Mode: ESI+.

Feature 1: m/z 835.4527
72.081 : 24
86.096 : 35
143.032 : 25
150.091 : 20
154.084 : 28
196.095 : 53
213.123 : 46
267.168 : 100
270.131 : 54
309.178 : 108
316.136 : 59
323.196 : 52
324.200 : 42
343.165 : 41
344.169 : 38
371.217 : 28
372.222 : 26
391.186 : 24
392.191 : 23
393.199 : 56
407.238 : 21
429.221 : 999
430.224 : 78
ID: Unassigned. Observed at 0.9 min.

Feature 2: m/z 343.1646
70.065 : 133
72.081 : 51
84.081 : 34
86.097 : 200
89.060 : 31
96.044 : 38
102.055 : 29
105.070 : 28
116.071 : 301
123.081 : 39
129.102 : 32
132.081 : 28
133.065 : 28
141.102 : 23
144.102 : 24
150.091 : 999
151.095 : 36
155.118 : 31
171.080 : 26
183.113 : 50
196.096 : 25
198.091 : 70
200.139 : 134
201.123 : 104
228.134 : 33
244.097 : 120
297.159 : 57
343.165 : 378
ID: The ion is best explained as C19H23N2O4+. Observed at 1.0 min.
Peak assignments: 70.065: C4H8N+ | 72.081: C4H10N+ | 86.097: C5H12N+ | 116.071: C5H10NO2+ | 150.091: C9H12NO+ (loss of C10H11NO3) | 183.113: C9H15N2O2+ (loss of C10H8O2) | 198.091: C13H12NO+ (loss of C6H11NO3) | 201.123: C9H17N2O3+ (loss of C10H6O) | 244.097: C14H14NO3+ (loss of C5H9NO) | 297.159: C18H21N2O2+ (loss of CH2O2) | 343.165: C19H23N2O4+ (precursor)

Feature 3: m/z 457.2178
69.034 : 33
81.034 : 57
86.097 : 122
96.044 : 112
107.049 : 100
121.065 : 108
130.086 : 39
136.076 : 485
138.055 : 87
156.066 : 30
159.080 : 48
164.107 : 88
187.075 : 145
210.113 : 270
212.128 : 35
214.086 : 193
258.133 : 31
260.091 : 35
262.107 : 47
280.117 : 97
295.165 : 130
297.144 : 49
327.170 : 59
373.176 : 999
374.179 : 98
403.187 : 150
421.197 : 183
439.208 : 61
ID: Ion C21H33N2O9+, likely [M+H]+ of C21H32N2O9; structure open. Likely class: Carboxylic acids and derivatives. Observed at 1.1 min.
Peak assignments: 81.034: C5H5O+ | 86.097: C5H12N+ | 96.044: C5H6NO+ | 107.049: C7H7O+ | 121.065: C8H9O+ | 136.076: C8H10NO+ | 138.055: C7H8NO2+ | 159.080: C11H11O+ | 164.107: C10H14NO+ | 187.075: C12H11O2+ | 210.113: C11H16NO3+ | 214.086: C13H12NO2+ | 262.107: C14H16NO4+ (loss of C7H17NO5) | 280.117: C14H18NO5+ (loss of C7H15NO4) | 295.165: C15H23N2O4+ (loss of C6H10O5) | 297.144: C14H21N2O5+ (loss of C7H12O4) | 327.170: C19H23N2O3+ (loss of C2H10O6) | 373.176: C20H25N2O5+ (loss of CH8O4) | 403.187: C21H27N2O6+ (loss of 3 H2O) | 421.197: C21H29N2O7+ (loss of 2 H2O) | 439.208: C21H31N2O8+ (loss of H2O)

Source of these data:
Sample origin: Homo sapiens
Mass spectrometer: Q Exactive
Study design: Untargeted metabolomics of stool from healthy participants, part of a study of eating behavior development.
Method: C18 RP-UHPLC, Q Exactive, positive mode
Clinical group: healthy
Extract: ethanol-water (9:1)
Material: stool
Data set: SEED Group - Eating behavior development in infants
